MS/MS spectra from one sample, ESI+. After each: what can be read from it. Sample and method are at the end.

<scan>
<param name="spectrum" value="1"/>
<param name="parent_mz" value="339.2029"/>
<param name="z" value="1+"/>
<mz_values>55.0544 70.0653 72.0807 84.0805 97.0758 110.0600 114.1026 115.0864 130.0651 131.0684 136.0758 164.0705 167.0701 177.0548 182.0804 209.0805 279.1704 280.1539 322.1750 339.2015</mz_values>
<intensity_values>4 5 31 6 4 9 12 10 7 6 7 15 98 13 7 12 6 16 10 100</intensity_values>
<annotation>"C4H7+" "C4H8N+" "C4H10N+" "C5H10N+" "C5H9N2+" "C6H8NO+" "C5H12N3+" "C5H11N2O+" "C9H8N+" "" "C8H10NO+" "C9H10NO2+" "C9H11O3+" "C10H9O3+" "C9H12NO3+" "C11H13O4+" "C15H23N2O3+" "C15H22NO4+" "C16H24N3O4+" "C16H27N4O4+ precursor"</annotation>
</scan>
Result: Likely formula C16H26N4O4 ([M+H]+, ion C16H27N4O4+). Confidence 0.91. RT = 3.5 min.
Chance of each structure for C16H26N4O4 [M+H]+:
- COc1cc(CCC(=O)NCCCCN=C(N)N)cc(OC)c1O (in silico): 12%
- other: 88%

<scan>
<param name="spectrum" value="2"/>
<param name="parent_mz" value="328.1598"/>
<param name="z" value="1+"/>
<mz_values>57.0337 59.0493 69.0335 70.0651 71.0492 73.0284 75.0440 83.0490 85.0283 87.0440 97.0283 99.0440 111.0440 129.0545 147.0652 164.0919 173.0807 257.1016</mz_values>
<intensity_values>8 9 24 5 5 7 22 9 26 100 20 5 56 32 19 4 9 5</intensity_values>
<annotation>"C3H5O+" "C3H7O+" "C4H5O+" "" "C4H7O+" "C3H5O2+" "C3H7O2+" "C5H7O+" "C4H5O2+" "C4H7O2+" "C5H5O2+" "C5H7O2+" "C6H7O2+" "C6H9O3+" "C6H11O4+" "C6H14NO4+" "C8H13O4+" "C12H17O6+"</annotation>
</scan>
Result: Likely formula C12H22O9 ([M+NH4]+, ion C12H26NO9+). Confidence 0.97. RT = 1.1 min

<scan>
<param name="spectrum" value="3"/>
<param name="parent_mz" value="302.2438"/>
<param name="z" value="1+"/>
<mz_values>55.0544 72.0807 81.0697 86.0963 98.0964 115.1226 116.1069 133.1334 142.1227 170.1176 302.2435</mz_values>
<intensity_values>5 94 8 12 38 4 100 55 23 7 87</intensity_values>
<annotation>"C4H7+" "C4H10N+" "C6H9+" "C5H12N+" "C6H12N+" "C6H15N2+" "C6H14NO+" "C6H17N2O+" "C8H16NO+" "C9H16NO2+" "C15H32N3O3+ precursor"</annotation>
</scan>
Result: Likely formula C15H31N3O3 ([M+H]+, ion C15H32N3O3+). Confidence 0.85. RT = 3.5 min

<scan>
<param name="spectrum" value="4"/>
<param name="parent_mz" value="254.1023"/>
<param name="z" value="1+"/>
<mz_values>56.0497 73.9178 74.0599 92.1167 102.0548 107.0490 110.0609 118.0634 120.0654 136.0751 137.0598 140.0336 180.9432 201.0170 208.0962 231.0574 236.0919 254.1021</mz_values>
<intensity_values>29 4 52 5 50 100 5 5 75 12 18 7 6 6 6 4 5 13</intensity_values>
<annotation>"C3H6N+" "" "C3H8NO+" "" "C4H8NO2+" "C7H7O+" "" "" "C4H10NO3+" "" "" "" "" "" "C11H14NO3+" "" "C12H14NO4+" "C12H16NO5+ precursor"</annotation>
</scan>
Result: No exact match. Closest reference: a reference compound, CC(O)C(NC(=O)Cc1ccccc1)C(=O)O ([M+H]+ 238.1074), shifted by +15.9949 (+O). 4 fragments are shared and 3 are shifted. That gives C12H15NO5 ([M+H]+). Likely change: an extra oxygen (hydroxylated or oxidized form). Treat the relationship as a lead only. RT = 2.9 min

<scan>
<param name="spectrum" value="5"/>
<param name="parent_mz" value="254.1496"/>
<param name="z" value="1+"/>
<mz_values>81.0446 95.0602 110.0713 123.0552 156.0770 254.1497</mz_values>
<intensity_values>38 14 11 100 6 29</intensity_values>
<annotation>"C4H5N2+" "C5H7N2+" "C5H8N3+" "C6H7N2O+" "C6H10N3O2+" "C12H20N3O3+ precursor"</annotation>
</scan>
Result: Likely formula C12H19N3O3 ([M+H]+, ion C12H20N3O3+). Confidence 0.98. RT = 3.4 min

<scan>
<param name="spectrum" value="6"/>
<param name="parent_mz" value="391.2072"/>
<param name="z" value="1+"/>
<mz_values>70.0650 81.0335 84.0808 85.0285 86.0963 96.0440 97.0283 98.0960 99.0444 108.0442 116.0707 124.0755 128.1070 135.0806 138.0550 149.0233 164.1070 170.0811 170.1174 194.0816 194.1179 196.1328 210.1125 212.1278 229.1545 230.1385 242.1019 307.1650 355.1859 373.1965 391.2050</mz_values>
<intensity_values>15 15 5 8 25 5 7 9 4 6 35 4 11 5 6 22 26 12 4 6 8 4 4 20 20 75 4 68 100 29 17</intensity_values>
<annotation>"C4H8N+" "C5H5O+" "C5H10N+" "C4H5O2+" "C5H12N+" "C5H6NO+" "C5H5O2+" "C6H12N+" "C5H7O2+" "C6H6NO+" "C5H10NO2+" "C7H10NO+" "C7H14NO+" "C9H11O+" "C7H8NO2+" "C8H5O3+" "C10H14NO+" "C8H12NO3+" "C9H16NO2+" "C10H12NO3+" "C11H16NO2+" "C11H18NO2+" "C11H16NO3+" "C11H18NO3+" "C11H21N2O3+" "C11H20NO4+" "C11H16NO5+" "C16H23N2O4+" "C17H27N2O6+" "C17H29N2O7+" "C17H31N2O8+ precursor"</annotation>
</scan>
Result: Likely formula C17H30N2O8 ([M+H]+, ion C17H31N2O8+). Confidence 0.97. RT = 3.3 min.
Chance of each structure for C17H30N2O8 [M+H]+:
- CC(C)CC(NCC(=O)C(O)C(O)C(O)CO)C(=O)N1CCCC1C(=O)O (in silico): 15%
- other: 85%

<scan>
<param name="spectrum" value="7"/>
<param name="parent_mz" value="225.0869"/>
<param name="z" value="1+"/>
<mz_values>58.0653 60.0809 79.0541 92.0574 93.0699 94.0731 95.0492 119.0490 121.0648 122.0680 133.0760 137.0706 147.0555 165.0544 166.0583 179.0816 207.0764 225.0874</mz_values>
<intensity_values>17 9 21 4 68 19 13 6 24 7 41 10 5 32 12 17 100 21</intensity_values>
<annotation>"C3H8N+" "" "C6H7+" "" "C7H9+" "" "C6H7O+" "C8H7O+" "C8H9O+" "" "C8H9N2+" "C7H9N2O+" "C8H7N2O+" "C9H9O3+" "" "C9H11N2O2+" "C10H11N2O3+" "C10H13N2O4+ precursor"</annotation>
</scan>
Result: Likely formula C10H12N2O4 ([M+H]+, ion C10H13N2O4+). Confidence 0.71. RT = 3.4 min

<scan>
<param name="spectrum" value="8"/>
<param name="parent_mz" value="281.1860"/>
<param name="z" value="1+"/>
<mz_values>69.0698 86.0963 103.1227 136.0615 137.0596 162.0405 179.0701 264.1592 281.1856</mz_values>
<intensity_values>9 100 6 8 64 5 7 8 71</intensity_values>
<annotation>"C5H9+" "C5H12N+" "C5H15N2+" "" "C8H9O2+" "" "C10H11O3+" "C15H22NO3+" "C15H25N2O3+ precursor"</annotation>
</scan>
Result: Likely formula C15H24N2O3 ([M+H]+, ion C15H25N2O3+). Confidence 0.96. RT = 3.3 min.
Chance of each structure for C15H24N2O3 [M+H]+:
- COc1cc(CCC(=O)NCCCCCN)ccc1O (in silico): 19%
- other: 81%

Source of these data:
Organism or sample type: Mus musculus
Instrument: Q Exactive
Sample metadata: genotype: Baat knockout; material: feces; extract: 70% methanol
Project: BAAT knockout mouse metabolome
Keywords: Mouse, bile acid, BAAT
